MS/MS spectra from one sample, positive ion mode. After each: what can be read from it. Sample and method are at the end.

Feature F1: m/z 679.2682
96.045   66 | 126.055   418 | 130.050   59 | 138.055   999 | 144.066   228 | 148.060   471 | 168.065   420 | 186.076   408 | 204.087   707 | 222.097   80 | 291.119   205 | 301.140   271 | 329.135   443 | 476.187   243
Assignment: C27H42N4O16, seen as [M+H]+. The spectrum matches (NAG)(anNAM)-Ae, CC(=O)NC1C(OC2C3COC(O3)C(NC(C)=O)C2OC(C)C(=O)NC(C)C(=O)NC(CCC(=O)O)C(=O)O)OC(CO)C(O)C1O (MSI level 2). Observed at 2.8 min.
Assigned peaks: 96.045 C5H6NO+; 126.055 C6H8NO2+; 130.050 C5H8NO3+; 138.055 C7H8NO2+; 144.066 C6H10NO3+; 148.060 C5H10NO4+ from *NC(CCC(=O)O)C(=O)O; 168.065 C8H10NO3+; 186.076 C8H12NO4+; 204.087 C8H14NO5+ HexNAc oxonium; 291.119 C11H19N2O7+ from *OC(C)C(=O)NC(C)C(=O)NC(CCC(=O)O)C(=O)O; 301.140 C13H21N2O6+

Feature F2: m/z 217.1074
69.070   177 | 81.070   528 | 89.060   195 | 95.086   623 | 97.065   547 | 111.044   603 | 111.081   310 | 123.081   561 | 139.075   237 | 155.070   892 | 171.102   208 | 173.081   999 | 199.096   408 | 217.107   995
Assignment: Ion formula probably C10H17O5+. Estimated probability 0.87. Observed at 3.0 min.
Assigned peaks: 69.070 C5H9+; 81.070 C6H9+; 89.060 C4H9O2+; 95.086 C7H11+; 97.065 C6H9O+; 111.044 C6H7O2+; 111.081 C7H11O+; 123.081 C8H11O+ (loss of C2H6O4); 139.075 C8H11O2+ (loss of C2H6O3); 155.070 C8H11O3+ (loss of C2H6O2); 171.102 C9H15O3+ (loss of CH2O2); 173.081 C8H13O4+ (loss of C2H4O); 199.096 C10H15O4+ (loss of H2O); 217.107 C10H17O5+ (precursor)

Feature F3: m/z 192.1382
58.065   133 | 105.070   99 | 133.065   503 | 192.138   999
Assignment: Composition C12H18NO+; not identified further. Estimated probability 0.91. Observed at 3.0 min.
Assigned peaks: 58.065 C3H8N+; 105.070 C8H9+ (loss of C4H9NO); 133.065 C9H9O+ (loss of C3H9N); 192.138 C12H18NO+ (precursor)
Candidates for C12H18NO [M]+, with the chance of each: (4-acetylphenyl)methyl-trimethylazanium, CC(=O)c1ccc(C[N+](C)(C)C)cc1 30%; other 70%

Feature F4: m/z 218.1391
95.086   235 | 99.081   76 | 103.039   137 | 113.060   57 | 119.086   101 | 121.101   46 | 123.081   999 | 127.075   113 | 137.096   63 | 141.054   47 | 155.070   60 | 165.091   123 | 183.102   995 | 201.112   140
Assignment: Composition C10H20NO4+; not identified further. Estimated probability 1.00. Observed at 3.0 min.
Assigned peaks: 95.086 C7H11+; 99.081 C6H11O+; 103.039 C4H7O3+; 113.060 C6H9O2+; 119.086 C9H11+ (loss of CH9NO4); 121.101 C9H13+ (loss of CH7NO4); 123.081 C8H11O+ (loss of C2H9NO3); 127.075 C7H11O2+ (loss of C3H9NO2); 137.096 C9H13O+ (loss of CH7NO3); 141.054 C7H9O3+ (loss of C3H11NO); 155.070 C8H11O3+ (loss of C2H9NO); 165.091 C10H13O2+ (loss of 2 H2O + NH3); 183.102 C10H15O3+ (loss of H2O + NH3); 201.112 C10H17O4+ (loss of NH3)

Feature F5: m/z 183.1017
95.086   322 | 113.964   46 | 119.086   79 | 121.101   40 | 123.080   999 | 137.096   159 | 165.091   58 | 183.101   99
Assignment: Composition C10H15O3+; not identified further. Estimated probability 1.00. Observed at 3.0 min.
Assigned peaks: 95.086 C7H11+ (loss of C3H4O3); 119.086 C9H11+ (loss of CH2O2 + H2O); 123.080 C8H11O+ (loss of C2H4O2); 137.096 C9H13O+ (loss of CH2O2); 165.091 C10H13O2+ (loss of H2O); 183.101 C10H15O3+ (precursor)

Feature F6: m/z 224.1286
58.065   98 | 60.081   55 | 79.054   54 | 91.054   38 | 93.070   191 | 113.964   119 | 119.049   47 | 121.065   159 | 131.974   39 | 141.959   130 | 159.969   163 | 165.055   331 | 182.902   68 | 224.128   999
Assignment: Composition C12H18NO3+; not identified further. Estimated probability 1.00. Observed at 3.0 min.
Assigned peaks: 58.065 C3H8N+; 60.081 C3H10N+; 79.054 C6H7+; 91.054 C7H7+; 93.070 C7H9+; 119.049 C8H7O+; 121.065 C8H9O+; 165.055 C9H9O3+ (loss of C3H9N); 224.128 C12H18NO3+ (precursor)

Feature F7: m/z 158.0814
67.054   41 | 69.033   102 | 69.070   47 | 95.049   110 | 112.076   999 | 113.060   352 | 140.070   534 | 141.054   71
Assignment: Composition C7H12NO3+; not identified further. Estimated probability 1.00. Observed at 2.8 min.
Assigned peaks: 67.054 C5H7+ (loss of C2H5NO3); 69.033 C4H5O+ (loss of C3H7NO2); 69.070 C5H9+ (loss of C2H3NO3); 95.049 C6H7O+ (loss of CH5NO2); 112.076 C6H10NO+ (loss of CH2O2); 113.060 C6H9O2+ (loss of CH3NO); 140.070 C7H10NO2+ (loss of H2O); 141.054 C7H9O3+ (loss of NH3)

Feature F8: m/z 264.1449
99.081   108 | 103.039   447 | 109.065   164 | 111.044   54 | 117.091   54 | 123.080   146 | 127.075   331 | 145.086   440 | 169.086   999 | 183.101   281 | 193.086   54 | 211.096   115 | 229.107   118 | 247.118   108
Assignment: Composition C11H22NO6+; not identified further. Estimated probability 0.99. Observed at 2.9 min.
Assigned peaks: 99.081 C6H11O+; 103.039 C4H7O3+; 109.065 C7H9O+; 111.044 C6H7O2+; 117.091 C6H13O2+; 123.080 C8H11O+; 127.075 C7H11O2+; 145.086 C7H13O3+; 169.086 C9H13O3+ (loss of C2H9NO3); 183.101 C10H15O3+ (loss of CH7NO3); 193.086 C11H13O3+ (loss of H9NO3); 211.096 C11H15O4+ (loss of 2 H2O + NH3); 229.107 C11H17O5+ (loss of H2O + NH3); 247.118 C11H19O6+ (loss of NH3)

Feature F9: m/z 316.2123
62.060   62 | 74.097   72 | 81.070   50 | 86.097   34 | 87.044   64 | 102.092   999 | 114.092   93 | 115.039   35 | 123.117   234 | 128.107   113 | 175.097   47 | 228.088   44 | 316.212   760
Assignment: C16H30NO5+; most likely C16H29NO5 as [M+H]+. No structure assigned. Estimated probability 0.83. Observed at 3.0 min.
Assigned peaks: 62.060 C2H8NO+; 74.097 C4H12N+; 81.070 C6H9+; 87.044 C4H7O2+; 102.092 C5H12NO+; 114.092 C6H12NO+; 123.117 C9H15+; 128.107 C7H14NO+; 175.097 C8H15O4+; 316.212 C16H30NO5+ (precursor)

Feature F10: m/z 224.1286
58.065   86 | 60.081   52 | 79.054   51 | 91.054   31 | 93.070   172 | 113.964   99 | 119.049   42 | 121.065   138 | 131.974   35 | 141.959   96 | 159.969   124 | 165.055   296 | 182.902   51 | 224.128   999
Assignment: Composition C12H18NO3+; not identified further. Estimated probability 1.00. Observed at 2.9 min.
Assigned peaks: 58.065 C3H8N+; 60.081 C3H10N+; 79.054 C6H7+; 91.054 C7H7+; 93.070 C7H9+; 119.049 C8H7O+; 121.065 C8H9O+; 165.055 C9H9O3+ (loss of C3H9N); 224.128 C12H18NO3+ (precursor)

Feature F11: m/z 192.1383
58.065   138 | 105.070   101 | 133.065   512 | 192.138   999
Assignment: Composition C12H18NO+; not identified further. Estimated probability 0.91. Observed at 2.9 min.
Assigned peaks: 58.065 C3H8N+; 105.070 C8H9+ (loss of C4H9NO); 133.065 C9H9O+ (loss of C3H9N); 192.138 C12H18NO+ (precursor)
Candidates for C12H18NO [M]+, with the chance of each: (4-acetylphenyl)methyl-trimethylazanium, CC(=O)c1ccc(C[N+](C)(C)C)cc1 30%; other 70%

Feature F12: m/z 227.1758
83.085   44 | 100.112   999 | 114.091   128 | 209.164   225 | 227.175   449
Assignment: Composition C12H23N2O2+; not identified further. Estimated probability 1.00. Observed at 3.0 min.
Assigned peaks: 83.085 C6H11+; 100.112 C6H14N+; 114.091 C6H12NO+; 209.164 C12H21N2O+ (loss of H2O); 227.175 C12H23N2O2+ (precursor)

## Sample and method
Species named by the depositors: Cyanobacteria
MS platform: Q Exactive
Preparation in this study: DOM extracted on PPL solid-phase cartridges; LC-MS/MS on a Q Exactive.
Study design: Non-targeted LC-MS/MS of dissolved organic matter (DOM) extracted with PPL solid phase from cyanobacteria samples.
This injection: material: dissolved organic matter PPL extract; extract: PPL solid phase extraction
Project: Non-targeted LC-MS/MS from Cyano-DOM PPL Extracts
